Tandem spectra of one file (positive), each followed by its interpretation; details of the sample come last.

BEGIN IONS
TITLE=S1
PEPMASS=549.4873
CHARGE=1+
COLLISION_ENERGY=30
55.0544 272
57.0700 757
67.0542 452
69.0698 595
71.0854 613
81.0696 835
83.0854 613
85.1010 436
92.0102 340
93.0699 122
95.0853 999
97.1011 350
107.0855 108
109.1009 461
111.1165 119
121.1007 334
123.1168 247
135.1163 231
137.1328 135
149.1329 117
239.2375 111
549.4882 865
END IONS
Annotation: The ion is C35H65O4+. Confidence 1.00. RT = 25.3 min.
Peak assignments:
  549.4882 = C35H65O4+ (precursor)
  149.1329 = C11H17+
  137.1328 = C10H17+
  135.1163 = C10H15+
  123.1168 = C9H15+
  121.1007 = C9H13+
  111.1165 = C8H15+
  109.1009 = C8H13+
  107.0855 = C8H11+
  97.1011 = C7H13+
  95.0853 = C7H11+
  93.0699 = C7H9+
  85.1010 = C6H13+
  83.0854 = C6H11+
  81.0696 = C6H9+
  71.0854 = C5H11+
  69.0698 = C5H9+
  67.0542 = C5H7+
  57.0700 = C4H9+
  55.0544 = C4H7+

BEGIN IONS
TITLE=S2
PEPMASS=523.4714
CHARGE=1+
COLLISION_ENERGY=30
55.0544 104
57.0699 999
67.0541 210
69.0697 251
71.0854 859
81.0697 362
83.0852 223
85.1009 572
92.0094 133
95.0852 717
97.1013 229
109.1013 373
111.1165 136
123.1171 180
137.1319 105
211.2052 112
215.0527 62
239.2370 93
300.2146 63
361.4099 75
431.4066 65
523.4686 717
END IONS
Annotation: The ion is C33H63O4+. Confidence 1.00. RT = 25.5 min.
Peak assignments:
  523.4686 = C33H63O4+ (precursor)
  239.2370 = C16H31O+
  211.2052 = C14H27O+
  137.1319 = C10H17+
  123.1171 = C9H15+
  111.1165 = C8H15+
  109.1013 = C8H13+
  97.1013 = C7H13+
  95.0852 = C7H11+
  85.1009 = C6H13+
  83.0852 = C6H11+
  81.0697 = C6H9+
  71.0854 = C5H11+
  69.0697 = C5H9+
  67.0541 = C5H7+
  57.0699 = C4H9+
  55.0544 = C4H7+

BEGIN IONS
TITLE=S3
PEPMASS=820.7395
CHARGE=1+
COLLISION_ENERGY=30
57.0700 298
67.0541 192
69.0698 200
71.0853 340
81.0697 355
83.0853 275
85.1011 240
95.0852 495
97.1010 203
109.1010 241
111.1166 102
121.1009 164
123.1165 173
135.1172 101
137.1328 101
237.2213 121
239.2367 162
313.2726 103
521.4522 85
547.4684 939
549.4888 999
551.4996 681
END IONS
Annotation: Lipid: TG 48:2 (C51H94O6, [M+NH4]+). Sum composition; the individual chains are not resolved. RT = 25.3 min.
Peak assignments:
  313.2726 = C19H37O3+
  239.2367 = C16H31O+
  237.2213 = C16H29O+
  137.1328 = C10H17+
  135.1172 = C10H15+
  123.1165 = C9H15+
  121.1009 = C9H13+
  111.1166 = C8H15+
  109.1010 = C8H13+
  97.1010 = C7H13+
  95.0852 = C7H11+
  85.1011 = C6H13+
  83.0853 = C6H11+
  81.0697 = C6H9+
  71.0853 = C5H11+
  69.0698 = C5H9+
  67.0541 = C5H7+
  57.0700 = C4H9+

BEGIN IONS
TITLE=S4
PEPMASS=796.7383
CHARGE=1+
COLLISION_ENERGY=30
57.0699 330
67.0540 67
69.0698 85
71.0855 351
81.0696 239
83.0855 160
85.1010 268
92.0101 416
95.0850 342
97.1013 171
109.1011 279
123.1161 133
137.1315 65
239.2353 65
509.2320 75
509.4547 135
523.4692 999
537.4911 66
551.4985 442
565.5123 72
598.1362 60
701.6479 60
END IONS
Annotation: [M+NH4]+ of TG 46:0, C49H94O6 (rule-based lipid annotation). RT = 25.4 min.
Peak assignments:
  523.4692 = C33H63O4+
  509.4547 = C32H61O4+
  137.1315 = C10H17+
  123.1161 = C9H15+
  109.1011 = C8H13+
  97.1013 = C7H13+
  95.0850 = C7H11+
  85.1010 = C6H13+
  83.0855 = C6H11+
  81.0696 = C6H9+
  71.0855 = C5H11+
  69.0698 = C5H9+
  67.0540 = C5H7+
  57.0699 = C4H9+

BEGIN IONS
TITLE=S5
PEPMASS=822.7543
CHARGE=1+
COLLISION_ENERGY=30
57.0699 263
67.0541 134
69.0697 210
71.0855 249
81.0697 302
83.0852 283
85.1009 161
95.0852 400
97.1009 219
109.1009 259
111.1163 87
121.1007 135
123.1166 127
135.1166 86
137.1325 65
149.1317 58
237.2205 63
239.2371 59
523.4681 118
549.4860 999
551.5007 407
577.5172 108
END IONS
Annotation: [M+NH4]+ of TG 48:1, C51H96O6 (rule-based lipid annotation). RT = 25.4 min.
Peak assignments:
  577.5172 = C37H69O4+
  551.5007 = C35H67O4+
  549.4860 = C35H65O4+
  239.2371 = C16H31O+
  237.2205 = C16H29O+
  149.1317 = C11H17+
  137.1325 = C10H17+
  135.1166 = C10H15+
  123.1166 = C9H15+
  121.1007 = C9H13+
  111.1163 = C8H15+
  109.1009 = C8H13+
  97.1009 = C7H13+
  95.0852 = C7H11+
  85.1009 = C6H13+
  83.0852 = C6H11+
  81.0697 = C6H9+
  71.0855 = C5H11+
  69.0697 = C5H9+
  67.0541 = C5H7+
  57.0699 = C4H9+

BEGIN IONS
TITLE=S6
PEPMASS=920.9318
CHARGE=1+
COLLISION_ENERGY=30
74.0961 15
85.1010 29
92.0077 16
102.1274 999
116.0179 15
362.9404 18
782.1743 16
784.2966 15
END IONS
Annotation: Unassigned. RT = 25.3 min

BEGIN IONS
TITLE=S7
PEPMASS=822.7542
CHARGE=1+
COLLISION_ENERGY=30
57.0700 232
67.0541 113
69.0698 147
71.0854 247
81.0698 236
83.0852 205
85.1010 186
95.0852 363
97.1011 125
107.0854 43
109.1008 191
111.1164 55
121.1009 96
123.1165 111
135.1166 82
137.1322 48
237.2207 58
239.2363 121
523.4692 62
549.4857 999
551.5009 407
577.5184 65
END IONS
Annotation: triacylglycerol; TG 48:1; C51H96O6; [M+NH4]+. RT = 25.5 min.
Peak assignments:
  577.5184 = C37H69O4+
  551.5009 = C35H67O4+
  549.4857 = C35H65O4+
  523.4692 = C33H63O4+
  239.2363 = C16H31O+
  237.2207 = C16H29O+
  137.1322 = C10H17+
  135.1166 = C10H15+
  123.1165 = C9H15+
  121.1009 = C9H13+
  111.1164 = C8H15+
  109.1008 = C8H13+
  107.0854 = C8H11+
  97.1011 = C7H13+
  95.0852 = C7H11+
  85.1010 = C6H13+
  83.0852 = C6H11+
  81.0698 = C6H9+
  71.0854 = C5H11+
  69.0698 = C5H9+
  67.0541 = C5H7+
  57.0700 = C4H9+

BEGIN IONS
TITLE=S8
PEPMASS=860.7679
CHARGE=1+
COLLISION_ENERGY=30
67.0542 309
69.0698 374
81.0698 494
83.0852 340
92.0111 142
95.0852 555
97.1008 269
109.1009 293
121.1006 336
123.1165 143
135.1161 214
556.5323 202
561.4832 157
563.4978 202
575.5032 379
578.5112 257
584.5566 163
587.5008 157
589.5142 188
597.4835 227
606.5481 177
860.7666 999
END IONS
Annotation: The ion is C54H102NO6+. Likely class: Glycerolipids. Confidence 1.00. RT = 25.2 min.
Peak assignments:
  860.7666 = C54H102NO6+ (precursor)
  587.5008 = C38H67O4+
  578.5112 = C36H68NO4+
  575.5032 = C37H67O4+
  135.1161 = C10H15+
  123.1165 = C9H15+
  121.1006 = C9H13+
  109.1009 = C8H13+
  97.1008 = C7H13+
  95.0852 = C7H11+
  83.0852 = C6H11+
  81.0698 = C6H9+
  69.0698 = C5H9+
  67.0542 = C5H7+

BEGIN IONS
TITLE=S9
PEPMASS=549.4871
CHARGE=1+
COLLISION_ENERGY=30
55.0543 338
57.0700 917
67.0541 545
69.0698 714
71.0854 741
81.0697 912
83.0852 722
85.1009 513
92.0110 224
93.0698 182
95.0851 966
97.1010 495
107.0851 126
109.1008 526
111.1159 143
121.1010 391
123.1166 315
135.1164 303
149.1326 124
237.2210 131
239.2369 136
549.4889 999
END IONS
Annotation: The ion is C35H65O4+. Likely class: Glycerolipids. Confidence 1.00. RT = 25.5 min.
Peak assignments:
  549.4889 = C35H65O4+ (precursor)
  239.2369 = C16H31O+
  237.2210 = C16H29O+
  149.1326 = C11H17+
  135.1164 = C10H15+
  123.1166 = C9H15+
  121.1010 = C9H13+
  111.1159 = C8H15+
  109.1008 = C8H13+
  107.0851 = C8H11+
  97.1010 = C7H13+
  95.0851 = C7H11+
  93.0698 = C7H9+
  85.1009 = C6H13+
  83.0852 = C6H11+
  81.0697 = C6H9+
  71.0854 = C5H11+
  69.0698 = C5H9+
  67.0541 = C5H7+
  57.0700 = C4H9+
  55.0543 = C4H7+

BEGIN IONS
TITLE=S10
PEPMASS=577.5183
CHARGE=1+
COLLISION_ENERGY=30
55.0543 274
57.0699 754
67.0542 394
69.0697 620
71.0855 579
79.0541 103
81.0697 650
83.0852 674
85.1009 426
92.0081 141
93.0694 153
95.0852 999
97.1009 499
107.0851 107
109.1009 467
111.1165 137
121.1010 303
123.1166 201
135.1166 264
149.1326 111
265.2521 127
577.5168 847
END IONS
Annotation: The ion is C37H69O4+. Likely class: Glycerolipids. Confidence 1.00. RT = 25.6 min.
Peak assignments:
  577.5168 = C37H69O4+ (precursor)
  265.2521 = C18H33O+
  149.1326 = C11H17+
  135.1166 = C10H15+
  123.1166 = C9H15+
  121.1010 = C9H13+
  111.1165 = C8H15+
  109.1009 = C8H13+
  107.0851 = C8H11+
  97.1009 = C7H13+
  95.0852 = C7H11+
  93.0694 = C7H9+
  85.1009 = C6H13+
  83.0852 = C6H11+
  81.0697 = C6H9+
  79.0541 = C6H7+
  71.0855 = C5H11+
  69.0697 = C5H9+
  67.0542 = C5H7+
  57.0699 = C4H9+
  55.0543 = C4H7+

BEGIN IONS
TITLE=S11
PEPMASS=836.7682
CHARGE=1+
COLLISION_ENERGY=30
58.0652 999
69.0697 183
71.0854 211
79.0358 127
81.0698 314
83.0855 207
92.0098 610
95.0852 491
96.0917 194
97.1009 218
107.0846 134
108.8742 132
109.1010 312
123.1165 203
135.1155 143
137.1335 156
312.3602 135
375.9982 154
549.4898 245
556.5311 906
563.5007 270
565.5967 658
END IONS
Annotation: The ion is C52H102NO6+. Likely class: Glycerolipids. Confidence 0.92. RT = 25.5 min.
Peak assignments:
  563.5007 = C36H67O4+
  123.1165 = C9H15+
  109.1010 = C8H13+
  107.0846 = C8H11+
  97.1009 = C7H13+
  95.0852 = C7H11+
  83.0855 = C6H11+
  81.0698 = C6H9+
  71.0854 = C5H11+
  69.0697 = C5H9+

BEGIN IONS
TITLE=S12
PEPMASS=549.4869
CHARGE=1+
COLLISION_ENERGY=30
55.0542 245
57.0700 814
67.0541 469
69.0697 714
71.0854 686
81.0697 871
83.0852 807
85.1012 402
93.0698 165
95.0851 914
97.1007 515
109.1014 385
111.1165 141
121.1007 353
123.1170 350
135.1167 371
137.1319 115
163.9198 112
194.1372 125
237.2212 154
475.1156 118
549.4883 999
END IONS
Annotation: The ion is C35H65O4+. Confidence 1.00. RT = 25.1 min.
Peak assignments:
  549.4883 = C35H65O4+ (precursor)
  237.2212 = C16H29O+
  137.1319 = C10H17+
  135.1167 = C10H15+
  123.1170 = C9H15+
  121.1007 = C9H13+
  111.1165 = C8H15+
  109.1014 = C8H13+
  97.1007 = C7H13+
  95.0851 = C7H11+
  93.0698 = C7H9+
  85.1012 = C6H13+
  83.0852 = C6H11+
  81.0697 = C6H9+
  71.0854 = C5H11+
  69.0697 = C5H9+
  67.0541 = C5H7+
  57.0700 = C4H9+
  55.0542 = C4H7+

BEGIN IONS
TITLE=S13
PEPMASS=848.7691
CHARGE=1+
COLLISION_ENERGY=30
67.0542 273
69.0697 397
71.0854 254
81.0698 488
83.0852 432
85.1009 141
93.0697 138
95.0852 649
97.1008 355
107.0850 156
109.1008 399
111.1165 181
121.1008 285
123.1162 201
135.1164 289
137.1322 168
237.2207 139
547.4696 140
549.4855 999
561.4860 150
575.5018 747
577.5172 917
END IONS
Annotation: Lipid: TG 50:2 (C53H98O6, [M+NH4]+). Sum composition; the individual chains are not resolved. RT = 25.3 min.
Peak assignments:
  577.5172 = C37H69O4+
  575.5018 = C37H67O4+
  561.4860 = C36H65O4+
  549.4855 = C35H65O4+
  547.4696 = C35H63O4+
  237.2207 = C16H29O+
  137.1322 = C10H17+
  135.1164 = C10H15+
  123.1162 = C9H15+
  121.1008 = C9H13+
  111.1165 = C8H15+
  109.1008 = C8H13+
  107.0850 = C8H11+
  97.1008 = C7H13+
  95.0852 = C7H11+
  93.0697 = C7H9+
  85.1009 = C6H13+
  83.0852 = C6H11+
  81.0698 = C6H9+
  71.0854 = C5H11+
  69.0697 = C5H9+
  67.0542 = C5H7+

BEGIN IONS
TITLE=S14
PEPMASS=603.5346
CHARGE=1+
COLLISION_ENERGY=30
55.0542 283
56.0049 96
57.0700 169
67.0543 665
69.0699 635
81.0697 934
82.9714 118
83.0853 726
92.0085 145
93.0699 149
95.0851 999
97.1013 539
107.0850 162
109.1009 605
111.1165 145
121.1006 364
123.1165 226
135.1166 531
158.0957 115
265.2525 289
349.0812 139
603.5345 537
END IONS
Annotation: The ion is C39H71O4+. Likely class: Glycerolipids. Confidence 1.00. RT = 25.5 min.
Peak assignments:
  603.5345 = C39H71O4+ (precursor)
  265.2525 = C18H33O+
  135.1166 = C10H15+
  123.1165 = C9H15+
  121.1006 = C9H13+
  111.1165 = C8H15+
  109.1009 = C8H13+
  107.0850 = C8H11+
  97.1013 = C7H13+
  95.0851 = C7H11+
  93.0699 = C7H9+
  83.0853 = C6H11+
  81.0697 = C6H9+
  69.0699 = C5H9+
  67.0543 = C5H7+
  57.0700 = C4H9+
  55.0542 = C4H7+

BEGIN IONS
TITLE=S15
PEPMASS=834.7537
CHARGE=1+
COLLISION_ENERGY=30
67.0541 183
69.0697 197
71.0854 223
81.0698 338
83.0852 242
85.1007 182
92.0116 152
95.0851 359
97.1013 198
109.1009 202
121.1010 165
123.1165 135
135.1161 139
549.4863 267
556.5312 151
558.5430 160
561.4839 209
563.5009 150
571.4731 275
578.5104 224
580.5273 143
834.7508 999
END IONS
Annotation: The ion is C52H100NO6+. Likely class: Glycerolipids. Confidence 0.99. RT = 25.4 min.
Peak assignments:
  834.7508 = C52H100NO6+ (precursor)
  580.5273 = C36H70NO4+
  563.5009 = C36H67O4+
  558.5430 = C34H72NO4+
  549.4863 = C35H65O4+
  135.1161 = C10H15+
  123.1165 = C9H15+
  121.1010 = C9H13+
  109.1009 = C8H13+
  97.1013 = C7H13+
  95.0851 = C7H11+
  85.1007 = C6H13+
  83.0852 = C6H11+
  81.0698 = C6H9+
  71.0854 = C5H11+
  69.0697 = C5H9+
  67.0541 = C5H7+

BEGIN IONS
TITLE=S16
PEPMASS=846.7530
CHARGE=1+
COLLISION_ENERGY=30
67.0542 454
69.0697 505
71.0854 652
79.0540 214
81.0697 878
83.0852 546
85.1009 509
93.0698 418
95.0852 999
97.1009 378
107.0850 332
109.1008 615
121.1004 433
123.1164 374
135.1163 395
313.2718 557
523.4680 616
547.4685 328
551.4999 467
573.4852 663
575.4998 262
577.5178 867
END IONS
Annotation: Lipid: TG 50:3 (C53H96O6, [M+NH4]+). RT = 25.2 min.
Peak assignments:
  577.5178 = C37H69O4+
  573.4852 = C37H65O4+
  135.1163 = C10H15+
  123.1164 = C9H15+
  121.1004 = C9H13+
  109.1008 = C8H13+
  107.0850 = C8H11+
  97.1009 = C7H13+
  95.0852 = C7H11+
  93.0698 = C7H9+
  85.1009 = C6H13+
  83.0852 = C6H11+
  81.0697 = C6H9+
  79.0540 = C6H7+
  71.0854 = C5H11+
  69.0697 = C5H9+
  67.0542 = C5H7+

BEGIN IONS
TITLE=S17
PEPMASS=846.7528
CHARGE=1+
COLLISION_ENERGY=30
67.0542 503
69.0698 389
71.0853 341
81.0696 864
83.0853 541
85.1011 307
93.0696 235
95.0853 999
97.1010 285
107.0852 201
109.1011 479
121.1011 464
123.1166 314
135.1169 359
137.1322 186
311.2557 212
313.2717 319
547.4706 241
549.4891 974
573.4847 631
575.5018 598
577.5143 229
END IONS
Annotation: Level 3: TG 50:3 | C53H96O6 | [M+NH4]+. RT = 25.1 min.
Peak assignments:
  575.5018 = C37H67O4+
  573.4847 = C37H65O4+
  547.4706 = C35H63O4+
  137.1322 = C10H17+
  135.1169 = C10H15+
  123.1166 = C9H15+
  121.1011 = C9H13+
  109.1011 = C8H13+
  107.0852 = C8H11+
  97.1010 = C7H13+
  95.0853 = C7H11+
  93.0696 = C7H9+
  85.1011 = C6H13+
  83.0853 = C6H11+
  81.0696 = C6H9+
  71.0853 = C5H11+
  69.0698 = C5H9+
  67.0542 = C5H7+

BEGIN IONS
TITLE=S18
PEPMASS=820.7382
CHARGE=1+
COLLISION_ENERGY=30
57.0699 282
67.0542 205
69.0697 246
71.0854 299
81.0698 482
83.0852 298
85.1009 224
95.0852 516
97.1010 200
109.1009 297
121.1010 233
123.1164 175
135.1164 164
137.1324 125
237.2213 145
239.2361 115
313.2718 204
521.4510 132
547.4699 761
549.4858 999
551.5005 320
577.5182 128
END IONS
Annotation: Lipid: TG 48:2 (C51H94O6, [M+NH4]+). RT = 25.1 min.
Peak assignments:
  577.5182 = C37H69O4+
  551.5005 = C35H67O4+
  549.4858 = C35H65O4+
  547.4699 = C35H63O4+
  239.2361 = C16H31O+
  237.2213 = C16H29O+
  137.1324 = C10H17+
  135.1164 = C10H15+
  123.1164 = C9H15+
  121.1010 = C9H13+
  109.1009 = C8H13+
  97.1010 = C7H13+
  95.0852 = C7H11+
  85.1009 = C6H13+
  83.0852 = C6H11+
  81.0698 = C6H9+
  71.0854 = C5H11+
  69.0697 = C5H9+
  67.0542 = C5H7+
  57.0699 = C4H9+

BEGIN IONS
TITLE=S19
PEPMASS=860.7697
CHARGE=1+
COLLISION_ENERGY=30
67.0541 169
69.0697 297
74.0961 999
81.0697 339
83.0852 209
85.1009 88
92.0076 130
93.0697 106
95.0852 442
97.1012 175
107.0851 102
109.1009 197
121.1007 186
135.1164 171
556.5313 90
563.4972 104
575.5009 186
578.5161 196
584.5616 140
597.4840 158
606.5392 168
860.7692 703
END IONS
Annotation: The ion is C54H102NO6+. Likely class: Glycerolipids. Confidence 0.98. RT = 25.3 min.
Peak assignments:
  860.7692 = C54H102NO6+ (precursor)
  584.5616 = C36H74NO4+
  575.5009 = C37H67O4+
  135.1164 = C10H15+
  121.1007 = C9H13+
  109.1009 = C8H13+
  107.0851 = C8H11+
  97.1012 = C7H13+
  95.0852 = C7H11+
  93.0697 = C7H9+
  85.1009 = C6H13+
  83.0852 = C6H11+
  81.0697 = C6H9+
  69.0697 = C5H9+
  67.0541 = C5H7+

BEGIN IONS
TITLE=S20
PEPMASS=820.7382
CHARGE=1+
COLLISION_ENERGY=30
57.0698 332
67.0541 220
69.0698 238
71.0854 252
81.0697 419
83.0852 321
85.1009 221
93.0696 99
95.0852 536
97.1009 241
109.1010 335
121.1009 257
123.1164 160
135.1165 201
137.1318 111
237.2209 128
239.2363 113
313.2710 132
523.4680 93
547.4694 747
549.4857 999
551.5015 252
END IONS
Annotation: Lipid: TG 48:2 (C51H94O6, [M+NH4]+). RT = 25.2 min.
Peak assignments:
  551.5015 = C35H67O4+
  549.4857 = C35H65O4+
  547.4694 = C35H63O4+
  239.2363 = C16H31O+
  237.2209 = C16H29O+
  137.1318 = C10H17+
  135.1165 = C10H15+
  123.1164 = C9H15+
  121.1009 = C9H13+
  109.1010 = C8H13+
  97.1009 = C7H13+
  95.0852 = C7H11+
  93.0696 = C7H9+
  85.1009 = C6H13+
  83.0852 = C6H11+
  81.0697 = C6H9+
  71.0854 = C5H11+
  69.0698 = C5H9+
  67.0541 = C5H7+
  57.0698 = C4H9+

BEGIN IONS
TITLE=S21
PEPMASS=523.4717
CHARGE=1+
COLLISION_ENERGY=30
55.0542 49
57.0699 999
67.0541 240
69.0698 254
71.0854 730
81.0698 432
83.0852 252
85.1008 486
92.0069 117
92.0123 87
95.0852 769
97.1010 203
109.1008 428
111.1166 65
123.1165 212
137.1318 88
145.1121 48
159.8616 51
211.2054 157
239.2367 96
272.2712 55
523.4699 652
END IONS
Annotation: The ion is C33H63O4+. Likely class: Glycerolipids. Confidence 1.00. RT = 25.3 min.
Peak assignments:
  523.4699 = C33H63O4+ (precursor)
  239.2367 = C16H31O+
  211.2054 = C14H27O+
  137.1318 = C10H17+
  123.1165 = C9H15+
  111.1166 = C8H15+
  109.1008 = C8H13+
  97.1010 = C7H13+
  95.0852 = C7H11+
  85.1008 = C6H13+
  83.0852 = C6H11+
  81.0698 = C6H9+
  71.0854 = C5H11+
  69.0698 = C5H9+
  67.0541 = C5H7+
  57.0699 = C4H9+
  55.0542 = C4H7+

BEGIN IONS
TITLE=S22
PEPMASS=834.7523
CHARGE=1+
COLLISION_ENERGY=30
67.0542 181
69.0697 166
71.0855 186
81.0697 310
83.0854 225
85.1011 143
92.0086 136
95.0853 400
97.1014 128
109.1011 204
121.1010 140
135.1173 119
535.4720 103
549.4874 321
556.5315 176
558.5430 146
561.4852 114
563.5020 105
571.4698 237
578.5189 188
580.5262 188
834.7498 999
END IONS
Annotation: The ion is C52H100NO6+. Likely class: Glycerolipids. Confidence 1.00. RT = 25.3 min.
Peak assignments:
  834.7498 = C52H100NO6+ (precursor)
  563.5020 = C36H67O4+
  561.4852 = C36H65O4+
  558.5430 = C34H72NO4+
  549.4874 = C35H65O4+
  535.4720 = C34H63O4+
  135.1173 = C10H15+
  121.1010 = C9H13+
  109.1011 = C8H13+
  97.1014 = C7H13+
  95.0853 = C7H11+
  85.1011 = C6H13+
  83.0854 = C6H11+
  81.0697 = C6H9+
  71.0855 = C5H11+
  69.0697 = C5H9+
  67.0542 = C5H7+

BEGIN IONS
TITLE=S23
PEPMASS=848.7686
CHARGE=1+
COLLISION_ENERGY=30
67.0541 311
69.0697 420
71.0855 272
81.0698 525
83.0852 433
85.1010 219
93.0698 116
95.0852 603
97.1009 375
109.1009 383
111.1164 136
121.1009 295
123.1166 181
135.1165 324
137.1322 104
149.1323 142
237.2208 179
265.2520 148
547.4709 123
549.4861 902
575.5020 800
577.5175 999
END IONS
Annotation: Lipid: TG 50:2 (C53H98O6, [M+NH4]+). Sum composition; the individual chains are not resolved. RT = 25.6 min.
Peak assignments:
  577.5175 = C37H69O4+
  575.5020 = C37H67O4+
  549.4861 = C35H65O4+
  547.4709 = C35H63O4+
  265.2520 = C18H33O+
  237.2208 = C16H29O+
  149.1323 = C11H17+
  137.1322 = C10H17+
  135.1165 = C10H15+
  123.1166 = C9H15+
  121.1009 = C9H13+
  111.1164 = C8H15+
  109.1009 = C8H13+
  97.1009 = C7H13+
  95.0852 = C7H11+
  93.0698 = C7H9+
  85.1010 = C6H13+
  83.0852 = C6H11+
  81.0698 = C6H9+
  71.0855 = C5H11+
  69.0697 = C5H9+
  67.0541 = C5H7+

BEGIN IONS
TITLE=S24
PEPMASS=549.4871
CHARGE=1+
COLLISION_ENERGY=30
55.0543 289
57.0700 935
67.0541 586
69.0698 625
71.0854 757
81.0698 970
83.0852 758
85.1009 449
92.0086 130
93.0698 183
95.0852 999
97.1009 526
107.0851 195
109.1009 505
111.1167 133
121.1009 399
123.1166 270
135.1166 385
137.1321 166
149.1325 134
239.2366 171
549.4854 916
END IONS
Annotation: The ion is C35H65O4+. Likely class: Glycerolipids. Confidence 1.00. RT = 25.4 min.
Peak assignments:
  549.4854 = C35H65O4+ (precursor)
  239.2366 = C16H31O+
  149.1325 = C11H17+
  137.1321 = C10H17+
  135.1166 = C10H15+
  123.1166 = C9H15+
  121.1009 = C9H13+
  111.1167 = C8H15+
  109.1009 = C8H13+
  107.0851 = C8H11+
  97.1009 = C7H13+
  95.0852 = C7H11+
  93.0698 = C7H9+
  85.1009 = C6H13+
  83.0852 = C6H11+
  81.0698 = C6H9+
  71.0854 = C5H11+
  69.0698 = C5H9+
  67.0541 = C5H7+
  57.0700 = C4H9+
  55.0543 = C4H7+

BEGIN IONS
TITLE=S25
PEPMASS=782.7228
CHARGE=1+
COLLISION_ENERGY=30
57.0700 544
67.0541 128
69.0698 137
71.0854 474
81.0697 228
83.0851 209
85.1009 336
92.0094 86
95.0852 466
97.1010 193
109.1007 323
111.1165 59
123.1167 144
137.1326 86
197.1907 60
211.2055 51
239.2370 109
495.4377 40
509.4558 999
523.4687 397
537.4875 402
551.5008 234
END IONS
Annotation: [M+NH4]+ of TG 45:0, C48H92O6 (rule-based lipid annotation). RT = 25.1 min.
Peak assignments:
  551.5008 = C35H67O4+
  537.4875 = C34H65O4+
  509.4558 = C32H61O4+
  239.2370 = C16H31O+
  211.2055 = C14H27O+
  137.1326 = C10H17+
  123.1167 = C9H15+
  111.1165 = C8H15+
  109.1007 = C8H13+
  97.1010 = C7H13+
  95.0852 = C7H11+
  85.1009 = C6H13+
  83.0851 = C6H11+
  81.0697 = C6H9+
  71.0854 = C5H11+
  69.0698 = C5H9+
  67.0541 = C5H7+
  57.0700 = C4H9+

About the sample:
Organism or sample type: Mus musculus
Mass spectrometer: Thermo Q Exactive Orbitrap
Time: 96 h
Genotype: Bckdha knockout
Material: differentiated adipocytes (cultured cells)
Strain: 3T3-L1
Cobalamin: 500 nM
Treatment: iso-FA 16:0[D7] tracer
Dose: 100 uM
Project: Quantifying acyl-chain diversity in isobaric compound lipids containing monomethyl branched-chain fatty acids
